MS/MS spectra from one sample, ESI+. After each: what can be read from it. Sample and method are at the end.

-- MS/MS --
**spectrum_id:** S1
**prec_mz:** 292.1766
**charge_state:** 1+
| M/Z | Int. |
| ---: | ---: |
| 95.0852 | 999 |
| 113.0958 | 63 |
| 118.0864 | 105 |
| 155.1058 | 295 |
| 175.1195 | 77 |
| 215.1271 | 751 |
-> Ion C13H26NO6+, likely [M+NH4]+ of C13H22O6; structure open.
Peak assignments: 215.1271 C11H19O4+ | 155.1058 C9H15O2+ | 113.0958 C7H13O+ | 95.0852 C7H11+

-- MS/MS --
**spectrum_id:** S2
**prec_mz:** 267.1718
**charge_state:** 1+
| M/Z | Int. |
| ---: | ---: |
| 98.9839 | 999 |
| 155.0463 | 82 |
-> [M+H]+ of C12H27O4P: Tributyl phosphate, CCCCOP(=O)(OCCCC)OCCCC.
Peak assignments: 155.0463 C4H12O4P+ | 98.9839 H4O4P+
Candidates for C12H27O4P [M+H]+, with the chance of each: Tributyl phosphate, CCCCOP(=O)(OCCCC)OCCCC: 0.90 | not listed: 0.10

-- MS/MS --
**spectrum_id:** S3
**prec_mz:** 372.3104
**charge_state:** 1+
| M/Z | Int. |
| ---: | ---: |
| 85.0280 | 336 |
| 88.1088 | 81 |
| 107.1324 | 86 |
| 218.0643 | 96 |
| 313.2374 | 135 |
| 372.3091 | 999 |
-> The ion is C21H42NO4+. Class: Fatty Acyls.
Peak assignments: 372.3091 C21H42NO4+ (precursor) | 313.2374 C18H33O4+ | 85.0280 C4H5O2+

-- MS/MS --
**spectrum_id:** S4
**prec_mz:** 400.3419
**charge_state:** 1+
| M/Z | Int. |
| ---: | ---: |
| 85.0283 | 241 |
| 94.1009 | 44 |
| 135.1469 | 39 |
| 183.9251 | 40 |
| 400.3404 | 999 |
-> The ion is C23H46NO4+. Class: Fatty Acyls.
Peak assignments: 400.3404 C23H46NO4+ (precursor) | 85.0283 C4H5O2+

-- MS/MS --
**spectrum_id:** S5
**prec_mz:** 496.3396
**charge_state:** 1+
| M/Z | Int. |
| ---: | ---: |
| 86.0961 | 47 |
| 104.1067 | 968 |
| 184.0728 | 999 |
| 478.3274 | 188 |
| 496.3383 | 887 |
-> Level 3: LPC 16:0 | C24H50NO7P | [M+H]+. Branching and the place of the chain on the backbone are not determined.
Peak assignments: 496.3383 C24H51NO7P+ (precursor) | 478.3274 C24H49NO6P+ | 184.0728 C5H15NO4P+ | 104.1067 C5H14NO+ | 86.0961 C5H12N+

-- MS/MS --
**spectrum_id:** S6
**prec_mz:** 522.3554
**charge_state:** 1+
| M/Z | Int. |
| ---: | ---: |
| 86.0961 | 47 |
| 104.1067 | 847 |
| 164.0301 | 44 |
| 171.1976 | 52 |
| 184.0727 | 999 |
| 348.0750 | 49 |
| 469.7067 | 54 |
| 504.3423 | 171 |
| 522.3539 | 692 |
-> Level 3: LPC 18:1 | C26H52NO7P | [M+H]+. The chain is known only by its carbons and double bonds.
Peak assignments: 522.3539 C26H53NO7P+ (precursor) | 504.3423 C26H51NO6P+ | 184.0727 C5H15NO4P+ | 104.1067 C5H14NO+ | 86.0961 C5H12N+

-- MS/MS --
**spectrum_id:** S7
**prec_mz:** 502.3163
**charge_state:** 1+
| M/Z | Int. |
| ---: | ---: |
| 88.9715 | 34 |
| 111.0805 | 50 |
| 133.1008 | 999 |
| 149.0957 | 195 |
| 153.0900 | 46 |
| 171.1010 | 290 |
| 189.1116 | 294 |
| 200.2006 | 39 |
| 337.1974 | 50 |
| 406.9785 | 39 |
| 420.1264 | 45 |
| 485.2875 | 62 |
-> Level 3: C29H40O6 | [M+NH4]+ | CCCc1ccc(C2OC(C(O)CO)C3OC(c4ccc(CCC)cc4)OC(CCC)C3O2)cc1 or isomer.
Peak assignments: 485.2875 C29H41O6+ | 189.1116 C9H17O4+ | 171.1010 C9H15O3+ | 153.0900 C9H13O2+ | 149.0957 C10H13O+ | 133.1008 C10H13+

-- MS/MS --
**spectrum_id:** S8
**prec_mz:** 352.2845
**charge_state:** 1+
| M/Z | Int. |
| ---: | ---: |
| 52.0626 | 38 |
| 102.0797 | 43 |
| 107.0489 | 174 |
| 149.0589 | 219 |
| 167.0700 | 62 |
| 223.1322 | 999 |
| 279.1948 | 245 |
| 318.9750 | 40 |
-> Ion C21H38NO3+, likely [M+NH4]+ of C21H34O3; structure open.
Peak assignments: 279.1948 C17H27O3+ | 223.1322 C13H19O3+ | 167.0700 C9H11O3+ | 149.0589 C9H9O2+ | 107.0489 C7H7O+
Candidates for C21H34O3 [M+NH4]+, with the chance of each: butyl 3-(3,5-ditert-butyl-4-hydroxyphenyl)propanoate, CCCCOC(=O)CCc1cc(C(C)(C)C)c(O)c(C(C)(C)C)c1: 0.36 | CC(C)COC(=O)CCc1cc(C(C)(C)C)c(O)c(C(C)(C)C)c1: 0.04 | not listed: 0.60

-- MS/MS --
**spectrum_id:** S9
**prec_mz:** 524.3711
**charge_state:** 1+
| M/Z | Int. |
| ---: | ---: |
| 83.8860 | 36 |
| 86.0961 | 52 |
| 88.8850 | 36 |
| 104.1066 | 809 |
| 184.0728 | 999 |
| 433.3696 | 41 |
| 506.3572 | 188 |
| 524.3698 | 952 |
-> Fragments are those of a lysophosphatidylcholine. Mass fits LPC 18:0, C26H54NO7P, as [M+H]+. Branching and the place of the chain on the backbone are not determined.
Peak assignments: 524.3698 C26H55NO7P+ (precursor) | 506.3572 C26H53NO6P+ | 184.0728 C5H15NO4P+ | 104.1066 C5H14NO+ | 86.0961 C5H12N+

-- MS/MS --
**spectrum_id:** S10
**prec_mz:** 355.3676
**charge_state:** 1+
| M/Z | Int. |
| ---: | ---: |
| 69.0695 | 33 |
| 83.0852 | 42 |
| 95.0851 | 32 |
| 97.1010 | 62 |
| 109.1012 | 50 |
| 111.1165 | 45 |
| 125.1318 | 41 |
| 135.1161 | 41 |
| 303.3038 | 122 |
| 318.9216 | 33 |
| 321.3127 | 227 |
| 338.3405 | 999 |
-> Ion formula probably C22H47N2O+.
Peak assignments: 338.3405 C22H44NO+ | 135.1161 C10H15+ | 125.1318 C9H17+ | 111.1165 C8H15+ | 109.1012 C8H13+ | 97.1010 C7H13+ | 83.0852 C6H11+

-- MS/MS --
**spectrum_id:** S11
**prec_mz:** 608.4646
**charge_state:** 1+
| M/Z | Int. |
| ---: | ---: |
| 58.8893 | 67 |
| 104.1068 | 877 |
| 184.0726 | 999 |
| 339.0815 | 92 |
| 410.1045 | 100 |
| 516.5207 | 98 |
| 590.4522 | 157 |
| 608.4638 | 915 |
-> [M+H]+ of LPC 24:0, C32H66NO7P (rule-based lipid annotation). The spectrum gives chain length, not branching or attachment site.
Peak assignments: 608.4638 C32H67NO7P+ (precursor) | 590.4522 C32H65NO6P+ | 184.0726 C5H15NO4P+ | 104.1068 C5H14NO+

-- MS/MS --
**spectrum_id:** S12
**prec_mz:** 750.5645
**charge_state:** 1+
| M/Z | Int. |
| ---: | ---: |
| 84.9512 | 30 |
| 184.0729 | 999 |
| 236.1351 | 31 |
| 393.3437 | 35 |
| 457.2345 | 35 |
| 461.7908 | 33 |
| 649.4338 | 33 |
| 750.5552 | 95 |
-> The ion is C40H81NO9P+. Class: Glycerophospholipids.
Peak assignments: 750.5552 C40H81NO9P+ (precursor) | 184.0729 C5H15NO4P+
Candidates for C40H81NO9P [M]+, with the chance of each: CCCCCCCCCCCCCCCC(=O)OC(C(=O)CCCCCCCCCCCCCCC)C(COP(=O)(O)OCC[N+](C)(C)C)OO: 0.16 | not listed: 0.84

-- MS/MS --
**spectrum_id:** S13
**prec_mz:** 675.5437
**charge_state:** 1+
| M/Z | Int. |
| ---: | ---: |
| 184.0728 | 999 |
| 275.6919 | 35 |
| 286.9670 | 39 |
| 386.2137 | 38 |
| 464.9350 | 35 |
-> Level 3: SM 32:1;O2 | C37H75N2O6P | [M+H]+. Sum composition; the individual chains are not resolved.
Peak assignments: 184.0728 C5H15NO4P+

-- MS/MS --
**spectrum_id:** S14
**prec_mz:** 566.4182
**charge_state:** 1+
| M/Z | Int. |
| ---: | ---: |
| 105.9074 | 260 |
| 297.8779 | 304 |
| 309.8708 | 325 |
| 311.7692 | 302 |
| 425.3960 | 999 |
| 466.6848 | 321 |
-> [M+H]+ of LPE 24:0, C29H60NO7P (rule-based lipid annotation). Branching and the place of the chain on the backbone are not determined.
Peak assignments: 425.3960 C27H53O3+

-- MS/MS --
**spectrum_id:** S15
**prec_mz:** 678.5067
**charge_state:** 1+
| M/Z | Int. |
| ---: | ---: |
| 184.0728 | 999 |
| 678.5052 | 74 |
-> Fragments are those of a phosphatidylcholine. Mass fits PC 28:0, C36H72NO8P, as [M+H]+. Only the total of carbons and double bonds is known.
Peak assignments: 678.5052 C36H73NO8P+ (precursor) | 184.0728 C5H15NO4P+

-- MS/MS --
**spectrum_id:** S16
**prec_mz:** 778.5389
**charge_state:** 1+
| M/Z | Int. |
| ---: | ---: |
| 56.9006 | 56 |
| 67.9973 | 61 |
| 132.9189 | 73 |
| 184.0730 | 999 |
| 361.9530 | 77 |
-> PC 36:6, C44H76NO8P, [M+H]+; phosphatidylcholine by its class-specific fragments. Sum composition; the individual chains are not resolved.
Peak assignments: 184.0730 C5H15NO4P+

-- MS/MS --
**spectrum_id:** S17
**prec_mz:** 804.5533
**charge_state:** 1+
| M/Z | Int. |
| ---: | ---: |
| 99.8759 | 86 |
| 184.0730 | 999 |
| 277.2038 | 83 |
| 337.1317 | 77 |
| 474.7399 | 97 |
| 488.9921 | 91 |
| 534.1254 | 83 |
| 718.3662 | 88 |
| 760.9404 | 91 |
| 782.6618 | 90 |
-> Level 3: PC 38:7 | C46H78NO8P | [M+H]+. Only the total of carbons and double bonds is known.
Peak assignments: 184.0730 C5H15NO4P+

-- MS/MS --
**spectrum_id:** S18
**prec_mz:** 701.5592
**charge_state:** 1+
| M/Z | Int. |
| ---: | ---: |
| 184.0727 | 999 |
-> sphingomyelin; SM 34:2;O2; C39H77N2O6P; [M+H]+. Only the total of carbons and double bonds is known.
Peak assignments: 184.0727 C5H15NO4P+

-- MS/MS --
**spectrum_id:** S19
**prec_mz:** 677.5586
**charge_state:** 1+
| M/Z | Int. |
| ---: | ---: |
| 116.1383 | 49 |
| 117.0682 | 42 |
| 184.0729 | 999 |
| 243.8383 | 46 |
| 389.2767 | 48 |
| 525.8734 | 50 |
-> sphingomyelin; SM 32:0;O2; C37H77N2O6P; [M+H]+. Sum composition; the individual chains are not resolved.
Peak assignments: 184.0729 C5H15NO4P+

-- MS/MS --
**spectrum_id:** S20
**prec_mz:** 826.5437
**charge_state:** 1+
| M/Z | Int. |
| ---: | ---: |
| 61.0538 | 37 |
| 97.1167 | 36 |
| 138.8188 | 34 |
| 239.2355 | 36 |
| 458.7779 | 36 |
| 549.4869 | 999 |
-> Level 3: PI 32:1 | C41H77O13P | [M+NH4]+.
Peak assignments: 549.4869 C35H65O4+

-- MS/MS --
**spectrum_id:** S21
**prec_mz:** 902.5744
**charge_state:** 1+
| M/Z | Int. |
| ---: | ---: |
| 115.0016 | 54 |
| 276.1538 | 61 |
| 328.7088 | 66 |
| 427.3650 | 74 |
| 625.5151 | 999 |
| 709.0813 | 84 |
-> phosphatidylinositol; PI 38:5; C47H81O13P; [M+NH4]+. Sum composition; the individual chains are not resolved.
Peak assignments: 115.0016 C4H3O4+

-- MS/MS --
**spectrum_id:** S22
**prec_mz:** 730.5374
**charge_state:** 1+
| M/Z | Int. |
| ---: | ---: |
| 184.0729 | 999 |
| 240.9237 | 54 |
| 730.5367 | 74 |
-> Lipid: PC 32:2 (C40H76NO8P, [M+H]+).
Peak assignments: 730.5367 C40H77NO8P+ (precursor) | 184.0729 C5H15NO4P+

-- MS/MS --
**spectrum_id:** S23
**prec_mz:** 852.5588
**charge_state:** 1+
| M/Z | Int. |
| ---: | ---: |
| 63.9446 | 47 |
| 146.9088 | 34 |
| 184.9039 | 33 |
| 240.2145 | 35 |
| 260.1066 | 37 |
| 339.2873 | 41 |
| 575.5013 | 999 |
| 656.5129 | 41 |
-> [M+NH4]+ of PI 34:2, C43H79O13P (rule-based lipid annotation). Only the total of carbons and double bonds is known.
Peak assignments: 656.5129 C41H71NO3P+ | 575.5013 C37H67O4+ | 339.2873 C21H39O3+

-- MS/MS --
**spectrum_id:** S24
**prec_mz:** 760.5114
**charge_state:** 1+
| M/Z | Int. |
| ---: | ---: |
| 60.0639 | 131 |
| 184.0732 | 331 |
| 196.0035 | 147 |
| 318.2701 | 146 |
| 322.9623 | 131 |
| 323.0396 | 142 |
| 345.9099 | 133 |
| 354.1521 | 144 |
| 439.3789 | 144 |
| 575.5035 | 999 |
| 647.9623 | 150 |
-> Fragments are those of a phosphatidylserine. Mass fits PS 34:2, C40H74NO10P, as [M+H]+.
Peak assignments: 575.5035 C37H67O4+

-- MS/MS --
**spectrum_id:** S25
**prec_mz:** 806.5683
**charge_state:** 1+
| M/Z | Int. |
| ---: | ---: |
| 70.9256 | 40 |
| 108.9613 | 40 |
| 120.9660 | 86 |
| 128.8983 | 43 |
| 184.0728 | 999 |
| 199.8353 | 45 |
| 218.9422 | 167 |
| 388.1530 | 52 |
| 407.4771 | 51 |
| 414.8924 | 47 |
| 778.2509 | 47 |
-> [M+H]+ of PC 38:6, C46H80NO8P (rule-based lipid annotation). Only the total of carbons and double bonds is known.
Peak assignments: 184.0728 C5H15NO4P+

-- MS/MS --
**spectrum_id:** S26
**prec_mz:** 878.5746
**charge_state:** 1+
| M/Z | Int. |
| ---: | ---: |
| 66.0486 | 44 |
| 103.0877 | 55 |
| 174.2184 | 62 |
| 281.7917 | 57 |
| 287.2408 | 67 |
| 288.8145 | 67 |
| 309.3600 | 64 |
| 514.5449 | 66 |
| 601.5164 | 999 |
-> phosphatidylinositol; PI 36:3; C45H81O13P; [M+NH4]+. Sum composition; the individual chains are not resolved.
Peak assignments: 601.5164 C39H69O4+

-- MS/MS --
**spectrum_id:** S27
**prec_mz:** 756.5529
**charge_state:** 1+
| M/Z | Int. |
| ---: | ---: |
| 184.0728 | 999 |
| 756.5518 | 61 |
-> Fragments are those of a phosphatidylcholine. Mass fits PC 34:3, C42H78NO8P, as [M+H]+.
Peak assignments: 756.5518 C42H79NO8P+ (precursor) | 184.0728 C5H15NO4P+

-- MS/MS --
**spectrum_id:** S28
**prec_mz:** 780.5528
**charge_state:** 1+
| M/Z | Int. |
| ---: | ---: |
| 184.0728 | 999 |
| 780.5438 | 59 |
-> Level 3: PC 36:5 | C44H78NO8P | [M+H]+.
Peak assignments: 780.5438 C44H79NO8P+ (precursor) | 184.0728 C5H15NO4P+

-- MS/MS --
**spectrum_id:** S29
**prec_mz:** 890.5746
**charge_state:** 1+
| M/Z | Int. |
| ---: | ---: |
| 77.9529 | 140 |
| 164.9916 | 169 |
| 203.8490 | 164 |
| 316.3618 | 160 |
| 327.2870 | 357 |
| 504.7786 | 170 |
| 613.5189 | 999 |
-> PI 37:4, C46H81O13P, [M+NH4]+; phosphatidylinositol by its class-specific fragments. Sum composition; the individual chains are not resolved.
Peak assignments: 613.5189 C40H69O4+ | 327.2870 C20H39O3+

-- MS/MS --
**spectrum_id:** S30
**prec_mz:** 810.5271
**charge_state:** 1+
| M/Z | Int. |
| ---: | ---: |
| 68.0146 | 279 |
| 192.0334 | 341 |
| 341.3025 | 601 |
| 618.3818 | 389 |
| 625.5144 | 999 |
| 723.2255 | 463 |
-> Lipid: PS 38:5 (C44H76NO10P, [M+H]+).
Peak assignments: 341.3025 C21H41O3+

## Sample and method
Species: Homo sapiens
Instrument: Thermo Q Exactive Orbitrap
Preparation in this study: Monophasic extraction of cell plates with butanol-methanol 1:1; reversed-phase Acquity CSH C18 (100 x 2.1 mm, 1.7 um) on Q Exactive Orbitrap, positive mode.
Study design: Lipidomics of CWR22res prostate cancer cells comparing empty-vector control with THEM6 overexpression. Part of a study of how THEM6 shapes lipid remodelling, especially ether lipids, in castration-resistant prostate cancer. Each line was run in three biological replicates with three injection sets.
Genotype: empty vector control
Strain: CWR22res
Extract: butanol-methanol 1:1
Material: prostate cancer cells
Dataset: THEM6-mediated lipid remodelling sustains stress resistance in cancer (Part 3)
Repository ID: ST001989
